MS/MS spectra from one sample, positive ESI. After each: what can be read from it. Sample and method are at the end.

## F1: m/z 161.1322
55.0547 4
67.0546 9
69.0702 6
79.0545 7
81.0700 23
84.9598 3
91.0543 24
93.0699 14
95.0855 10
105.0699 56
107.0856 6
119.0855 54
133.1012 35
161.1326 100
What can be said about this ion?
Ion formula C12H17+; adduct and structure open. Retention 308 s.
Annotated peaks: m/z 55.0547 C4H7+; m/z 67.0546 C5H7+ (loss of C7H10); m/z 69.0702 C5H9+ (loss of C7H8); m/z 79.0545 C6H7+ (loss of C6H10); m/z 81.0700 C6H9+ (loss of C6H8); m/z 91.0543 C7H7+ (loss of C5H10); m/z 93.0699 C7H9+ (loss of C5H8); m/z 95.0855 C7H11+ (loss of C5H6); m/z 105.0699 C8H9+ (loss of C4H8); m/z 107.0856 C8H11+ (loss of C4H6); m/z 119.0855 C9H11+ (loss of C3H6); m/z 133.1012 C10H13+ (loss of C2H4); m/z 161.1326 precursor

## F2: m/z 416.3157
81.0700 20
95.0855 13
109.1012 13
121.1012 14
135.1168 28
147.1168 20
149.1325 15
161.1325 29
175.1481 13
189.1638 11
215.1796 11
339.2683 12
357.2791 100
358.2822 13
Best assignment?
Ion formula C26H42NO3+; adduct and structure open. Retention 310 s.
Annotated peaks: m/z 81.0700 C6H9+; m/z 95.0855 C7H11+; m/z 109.1012 C8H13+; m/z 121.1012 C9H13+; m/z 135.1168 C10H15+; m/z 147.1168 C11H15+; m/z 149.1325 C11H17+; m/z 161.1325 C12H17+; m/z 175.1481 C13H19+; m/z 189.1638 C14H21+; m/z 215.1796 C16H23+; m/z 339.2683 C24H35O+ (loss of C2H7NO2); m/z 357.2791 C24H37O2+ (loss of C2H5NO)

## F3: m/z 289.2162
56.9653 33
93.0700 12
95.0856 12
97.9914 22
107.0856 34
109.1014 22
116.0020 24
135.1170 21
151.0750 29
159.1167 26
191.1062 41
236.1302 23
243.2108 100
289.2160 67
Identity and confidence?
Ion formula C19H29O2+; adduct and structure open. Retention 312 s.
Annotated peaks: m/z 93.0700 C7H9+; m/z 95.0856 C7H11+; m/z 107.0856 C8H11+; m/z 109.1014 C8H13+; m/z 135.1170 C10H15+; m/z 151.0750 C9H11O2+; m/z 159.1167 C12H15+; m/z 191.1062 C12H15O2+ (loss of C7H14); m/z 243.2108 C18H27+ (loss of CH2O2); m/z 289.2160 precursor

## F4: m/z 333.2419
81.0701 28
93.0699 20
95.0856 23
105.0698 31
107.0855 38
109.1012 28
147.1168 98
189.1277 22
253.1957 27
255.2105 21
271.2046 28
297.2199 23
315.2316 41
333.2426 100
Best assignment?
Ion C21H33O3+, likely [M+H]+ of C21H32O3; structure open. Class: Steroids and steroid derivatives. Retention 313 s.
Annotated peaks: m/z 81.0701 C6H9+; m/z 93.0699 C7H9+; m/z 95.0856 C7H11+; m/z 105.0698 C8H9+; m/z 107.0855 C8H11+; m/z 109.1012 C8H13+; m/z 147.1168 C11H15+; m/z 189.1277 C13H17O+; m/z 253.1957 C19H25+ (loss of C2H8O3); m/z 255.2105 C19H27+ (loss of C2H6O3); m/z 271.2046 C19H27O+ (loss of C2H6O2); m/z 297.2199 C21H29O+ (loss of 2 H2O); m/z 315.2316 C21H31O2+ (loss of H2O); m/z 333.2426 precursor
Candidates for C21H32O3 [M+H]+, with the chance of each: Alfaxalone, CC(=O)C1CCC2C3CCC4CC(O)CCC4(C)C3C(=O)CC12C (0.30); CC(=O)C1=CCC2C3CCC4CC(O)C(O)CC4(C)C3CCC12C (0.13); 21-Hydroxypregnenolone, CC12CCC(O)CC1=CCC1C2CCC2(C)C(C(=O)CO)CCC12 (0.12); CC(=O)C1CCC2C3CC(O)=C4CC(O)CCC4(C)C3CCC12C (0.08); none of these (0.37)

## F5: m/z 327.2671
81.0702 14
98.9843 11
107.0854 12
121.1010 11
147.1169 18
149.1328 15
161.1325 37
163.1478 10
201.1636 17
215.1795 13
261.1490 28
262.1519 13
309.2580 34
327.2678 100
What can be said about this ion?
Ion formula C23H35O+; adduct and structure open. Class: Steroids and steroid derivatives. Retention 315 s.
Annotated peaks: m/z 81.0702 C6H9+; m/z 107.0854 C8H11+; m/z 121.1010 C9H13+; m/z 147.1169 C11H15+; m/z 149.1328 C11H17+; m/z 161.1325 C12H17+; m/z 163.1478 C12H19+; m/z 201.1636 C15H21+; m/z 215.1795 C16H23+; m/z 309.2580 C23H33+ (loss of H2O); m/z 327.2678 precursor
Candidates for C23H34O [M+H]+, with the chance of each: C=C1C=CCC23CCC4C(CCC5CC(O)CCC54C)C2CCC13 (0.07); C#CC(C)C1CCC2C3CC=C4CC(O)CCC4(C)C3CCC12C (0.06); CC1CC(O)CC2CCC3=C4CCC5CCCCC5C4=CCC3C12 (0.03); none of these (0.84)

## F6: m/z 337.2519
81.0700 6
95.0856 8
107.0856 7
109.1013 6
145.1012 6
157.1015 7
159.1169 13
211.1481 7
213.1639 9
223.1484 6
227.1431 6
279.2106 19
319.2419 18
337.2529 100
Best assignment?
Ion formula C24H33O+; adduct and structure open. Retention 318 s.
Annotated peaks: m/z 81.0700 C6H9+; m/z 95.0856 C7H11+; m/z 107.0856 C8H11+; m/z 109.1013 C8H13+; m/z 145.1012 C11H13+; m/z 157.1015 C12H13+; m/z 159.1169 C12H15+; m/z 211.1481 C16H19+; m/z 213.1639 C16H21+; m/z 223.1484 C17H19+; m/z 227.1431 C16H19O+; m/z 279.2106 C21H27+ (loss of C3H6O); m/z 319.2419 C24H31+ (loss of H2O); m/z 337.2529 precursor

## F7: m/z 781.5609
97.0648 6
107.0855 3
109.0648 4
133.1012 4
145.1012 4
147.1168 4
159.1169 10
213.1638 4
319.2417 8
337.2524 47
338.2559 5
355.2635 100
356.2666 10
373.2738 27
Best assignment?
Ion formula C48H77O8+; adduct and structure open. Class: Steroids and steroid derivatives. Retention 318 s.
Annotated peaks: m/z 97.0648 C6H9O+; m/z 109.0648 C7H9O+; m/z 147.1168 C11H15+; m/z 159.1169 C12H15+; m/z 213.1638 C16H21+; m/z 319.2417 C24H31+; m/z 337.2524 C24H33O+; m/z 355.2635 C24H35O2+; m/z 373.2738 C24H37O3+
Candidates for C24H38O4 [2M+H]+, with the chance of each: 12alpha-hydroxy-3-oxo-5beta-cholan-24-oate, CC(CCC(=O)O)C1CCC2C3CCC4CC(=O)CCC4(C)C3CC(O)C12C (0.30); 7alpha-hydroxy-3-oxo-5beta-cholan-24-oate, CC(CCC(=O)O)C1CCC2C3C(O)CC4CC(=O)CCC4(C)C3CCC12C (0.21); 6beta-Hydroxy-3-oxo-5beta-cholan-24-oic Acid, CC(CCC(=O)O)C1CCC2C3CC(O)C4CC(=O)CCC4(C)C3CCC12C (0.05); none of these (0.44)

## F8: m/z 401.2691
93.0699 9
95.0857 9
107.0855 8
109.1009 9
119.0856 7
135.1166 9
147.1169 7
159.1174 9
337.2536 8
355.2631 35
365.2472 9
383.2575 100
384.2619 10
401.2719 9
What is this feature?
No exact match. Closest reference: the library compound, COC(=O)CCC(C)C1CCC2C3CC(=O)C4CC(O)CCC4(C)C3CCC12C ([M+H]+ 405.2999), shifted by -4.0313 (-H4). That gives C25H36O4 ([M+H]+). The link is tentative. Retention 320 s.
Annotated peaks: m/z 93.0699 C7H9+; m/z 95.0857 C7H11+; m/z 107.0855 C8H11+; m/z 109.1009 C8H13+; m/z 119.0856 C9H11+; m/z 135.1166 C10H15+; m/z 147.1169 C11H15+; m/z 159.1174 C12H15+; m/z 337.2536 C24H33O+ (loss of CH2O2 + H2O); m/z 355.2631 C24H35O2+ (loss of CH2O2); m/z 401.2719 precursor

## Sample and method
Species: Rattus norvegicus
Acquired on: maXis
Material: feces
Method: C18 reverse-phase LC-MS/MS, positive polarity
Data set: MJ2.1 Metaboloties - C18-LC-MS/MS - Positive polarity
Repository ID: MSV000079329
